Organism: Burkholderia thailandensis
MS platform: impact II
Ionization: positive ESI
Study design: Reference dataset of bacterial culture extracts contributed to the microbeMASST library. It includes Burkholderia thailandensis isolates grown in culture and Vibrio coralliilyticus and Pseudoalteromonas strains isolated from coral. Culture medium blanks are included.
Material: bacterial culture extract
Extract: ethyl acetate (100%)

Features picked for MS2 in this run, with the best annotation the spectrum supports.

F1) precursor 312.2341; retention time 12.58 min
main peaks: [173.0839 [C11H11NO+•], 312.2326 [C21H30NO+ (precursor)]]
other peaks: [144.0812 [C10H10N+], 145.0874, 172.0761 [C11H10NO+], 174.0884, 184.0760 [C12H10NO+], 185.0808, 186.0916 [C12H12NO+], 187.0984, 198.0916 [C13H12NO+], 199.0977, 200.1070 [C13H14NO+], 212.1078 [C14H14NO+], 214.1227 [C14H16NO+]]
Assignment: Level 2: C21H29NO | [M+H]+ | CCCCCCCCC=CCc1[nH]c2ccccc2c(=O)c1C Branching and double-bond position are not determined by this spectrum.

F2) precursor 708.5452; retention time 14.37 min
main peaks: [162.0763 [C6H12NO4+], 180.0868 [C6H14NO5+], 222.0983 [C8H16NO6+], 708.5395 [C41H74NO8+ (precursor)]]
other peaks: [95.0855 [C7H11+], 126.0562, 137.1322 [C10H17+], 144.0668, 163.1491 [C12H19+], 181.0886, 191.1798 [C14H23+], 204.0873 [C8H14NO5+], 365.1920, 690.5333 [C41H72NO7+], 691.5312]
Assignment: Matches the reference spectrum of Bacteriohopanetetrol carbapseudopentose ether. Formula C41H73NO8, ion [M+H]+, structure CC(CCC(O)C(O)C(O)COC1C(N)C(O)C(O)C1(O)CO)C1CCC2(C)C1CCC1(C)C2CCC2C3(C)CCCC(C)(C)C3CCC21C. Compound class: Lipids and lipid-like molecules / Prenol lipids.

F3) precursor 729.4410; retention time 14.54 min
main peaks: [315.1055 [C12H20NaO8+], 437.3229 [C24H46NaO5+], 729.4382 [C36H66NaO13+ (precursor)]]
other peaks: [169.0486, 267.1935 [C14H28NaO3+], 333.1166, 559.3093, 583.3771]
Assignment: Likely formula C36H66O13 ([M+Na]+, ion C36H66NaO13+). Class: Fatty Acyls.
Ranked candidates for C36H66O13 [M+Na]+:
  0.19 CCCCCCCCCCCC(CC(=O)OC(CCCCCCC)CC(=O)O)OC1OC(C)C(O)C(O)C1OC1OC(C)C(O)C(O)C1O (in silico)
  0.81 something else

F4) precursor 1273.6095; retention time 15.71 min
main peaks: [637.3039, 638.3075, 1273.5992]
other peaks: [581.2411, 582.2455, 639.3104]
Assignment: No annotation.

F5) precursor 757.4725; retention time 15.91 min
main peaks: [315.1059, 465.3563, 757.4697 [C38H70NaO13+ (precursor)]]
other peaks: [169.0477 [C6H10NaO4+], 239.1617 [C12H24NaO3+], 267.1945, 268.1982, 316.1089, 333.1173, 413.2509 [C20H38NaO7+], 466.3607, 559.3098, 611.4133 [C32H60NaO9+], 612.4146]
Assignment: Likely formula C38H70O13 ([M+Na]+, ion C38H70NaO13+). Class: Fatty Acyls.
Ranked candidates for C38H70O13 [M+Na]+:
  0.21 CCCCCCCCCCCC(CC(=O)OC(CCCCCCCCC)CC(=O)O)OC1OC(C)C(O)C(O)C1OC1OC(C)C(O)C(O)C1O (in silico)
  0.79 something else

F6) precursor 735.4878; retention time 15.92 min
main peaks: [85.0284 [C4H5O2+], 111.0439 [C6H7O2+], 129.0551 [C6H9O3+], 147.0653 [C6H11O4+], 163.1483 [C12H19+], 181.1587 [C12H21O+], 191.1796 [C14H23+], 199.1697 [C12H23O2+], 209.1903 [C14H25O+], 227.2011 [C14H27O2+], 239.0923 [C12H15O5+], 275.1126 [C12H19O7+], 293.1234 [C12H21O8+], 443.3732 [C26H51O5+]]
other peaks: [71.0492 [C4H7O+], 83.0489 [C5H7O+], 95.0861 [C7H11+], 97.0653, 107.0861 [C8H11+], 121.1011 [C9H13+], 125.0970 [C8H13O+], 127.0382 [C6H7O3+], 139.1113 [C9H15O+], 153.0552 [C8H9O3+], 153.1295, 171.0662 [C8H11O4+], 200.1722, 201.0752 [C9H13O5+], 217.1792 [C12H25O3+], 228.2040, 245.2103 [C14H29O3+], 257.1028 [C12H17O6+], 294.1278, 425.3644 [C26H49O4+], 444.3776, 563.5060]
Assignment: Likely formula C38H70O13 ([M+H]+, ion C38H71O13+). Class: Fatty Acyls.
Ranked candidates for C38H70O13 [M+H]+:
  0.12 CCCCCCCCCCCC(CC(=O)OC(CCCCCCCCC)CC(=O)O)OC1OC(C)C(O)C(O)C1OC1OC(C)C(O)C(O)C1O (in silico)
  0.06 CCCCCCCCCCCC(CC(=O)O)OC(=O)CC(CCCCCCCCC)OC1OC(C)C(O)C(O)C1OC1OC(C)C(O)C(O)C1O (in silico)
  0.82 something else

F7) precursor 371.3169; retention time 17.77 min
main peaks: [101.0594 [C5H9O2+], 111.0437 [C6H7O2+], 129.0543 [C6H9O3+], 147.0650 [C6H11O4+]]
other peaks: [71.0850 [C5H11+], 83.0487 [C5H7O+], 113.1318, 130.0578, 241.1797 [C14H25O3+], 259.1899 [C14H27O4+]]
Assignment: [M+H]+, C22H42O4, CCCCC(CC)COC(=O)CCCCC(=O)OCC(CC)CCCC, Di(2-ethylhexyl) adipate [level 2] No standard was run, so an isomer is possible.

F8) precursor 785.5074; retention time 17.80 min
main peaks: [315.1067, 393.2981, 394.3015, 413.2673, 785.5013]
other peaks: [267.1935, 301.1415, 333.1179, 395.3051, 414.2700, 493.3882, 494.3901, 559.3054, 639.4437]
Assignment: Likely formula C40H74O13 ([M+Na]+, ion C40H74NaO13+). Class: Fatty Acyls.
Ranked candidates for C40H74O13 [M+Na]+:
  0.31 CCCCCCCCCCCC(CC(=O)O)OC(=O)CC(CCCCCCCCCCC)OC1OC(C)C(O)C(O)C1OC1OC(C)C(O)C(O)C1O
  0.03 CCCCCCCCCCCC(O)CC(=O)C(C(=O)O)(C(O)CCCCCCCCCCC)C1OC(C)C(O)C(O)C1OC1OC(C)C(O)C(O)C1O
  0.66 something else

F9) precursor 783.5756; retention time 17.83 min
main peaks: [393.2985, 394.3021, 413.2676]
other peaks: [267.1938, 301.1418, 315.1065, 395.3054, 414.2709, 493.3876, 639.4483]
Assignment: Unassigned.

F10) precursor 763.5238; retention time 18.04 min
main peaks: [293.1242 [C12H21O8+], 393.2981 [C24H41O4+], 394.3023]
other peaks: [85.0286 [C4H5O2+], 111.0441 [C6H7O2+], 129.0543 [C6H9O3+], 135.1179, 139.1118, 147.0655 [C6H11O4+], 153.0548, 171.0663, 191.1802 [C14H23+], 209.1905 [C14H25O+], 227.2020 [C14H27O2+], 239.0923 [C12H15O5+], 245.2114 [C14H29O3+], 257.1018 [C12H17O6+], 275.1133 [C12H19O7+], 294.1269, 471.4057 [C28H55O5+], 472.4070, 591.5330]
Assignment: Likely formula C40H74O13 ([M+H]+, ion C40H75O13+). Class: Fatty Acyls.
Ranked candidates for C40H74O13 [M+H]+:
  0.48 CCCCCCCCCCCC(CC(=O)O)OC(=O)CC(CCCCCCCCCCC)OC1OC(C)C(O)C(O)C1OC1OC(C)C(O)C(O)C1O
  0.52 something else

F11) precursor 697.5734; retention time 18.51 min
main peaks: [70.0648 [C4H8N+], 115.0865 [C5H11N2O+], 116.0708 [C5H10NO2+], 697.5717 [C40H77N2O7+ (precursor)]]
other peaks: [133.0988, 141.0659 [C6H9N2O2+], 159.0766 [C6H11N2O3+], 235.2071 [C16H27O+], 349.2852 [C21H37N2O2+], 350.2701 [C21H36NO3+], 368.2820]
Assignment: Ion formula C40H77N2O7+; adduct and structure open. Class: Carboxylic acids and derivatives.

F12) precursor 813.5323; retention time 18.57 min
main peaks: [315.1062, 521.4192, 813.5341 [C42H78NaO13+ (precursor)]]
other peaks: [169.0487 [C8H9O4+], 267.1934 [C14H28NaO3+], 295.2256, 316.1096, 333.1176, 441.2837, 522.4221, 559.3108, 587.3428, 667.4759 [C36H68NaO9+], 668.4774]
Assignment: Likely formula C42H78O13 ([M+Na]+, ion C42H78NaO13+).
Ranked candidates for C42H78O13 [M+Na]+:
  0.08 CCCCCCCCCCCCCC(CC(=O)O)OC(=O)CC(CCCCCCCCCCC)OC1OC(C)C(O)C(O)C1OC1OC(C)C(O)C(O)C1O (in silico)
  0.05 CCCCCCCCCCCCCC(CC(=O)OC(CCCCCCCCCCC)CC(=O)O)OC1OC(C)C(O)C(O)C1OC1OC(C)C(O)C(O)C1O (in silico)
  0.87 something else

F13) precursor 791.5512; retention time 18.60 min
main peaks: [85.0281 [C4H5O2+], 111.0437 [C6H7O2+], 129.0548 [C6H9O3+], 147.0655 [C6H11O4+], 227.2010 [C14H27O2+], 239.0921 [C12H15O5+], 293.1234 [C12H21O8+], 499.4373 [C30H59O5+]]
other peaks: [71.0481, 83.0492 [C5H7O+], 111.0803 [C7H11O+], 121.1011 [C9H13+], 135.1173 [C10H15+], 139.1115 [C9H15O+], 149.1328 [C11H17+], 153.0543 [C8H9O3+], 153.1284 [C10H17O+], 191.1800 [C14H23+], 201.0760 [C9H13O5+], 209.1912 [C14H25O+], 219.2103 [C16H27+], 237.2210 [C16H29O+], 245.2118 [C14H29O3+], 255.2331 [C16H31O2+], 257.1012 [C12H17O6+], 273.2443, 275.1120 [C12H19O7+], 294.1277, 481.4254 [C30H57O4+], 500.4388]
Assignment: Likely formula C42H78O13 ([M+H]+, ion C42H79O13+).
Ranked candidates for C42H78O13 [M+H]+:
  0.09 CCCCCCCCCCCCCC(CC(=O)O)OC(=O)CC(CCCCCCCCCCC)OC1OC(C)C(O)C(O)C1OC1OC(C)C(O)C(O)C1O (in silico)
  0.03 CCCCCCCCCCCCCC(CC(=O)OC(CCCCCCCCCCC)CC(=O)O)OC1OC(C)C(O)C(O)C1OC1OC(C)C(O)C(O)C1O (in silico)
  0.88 something else
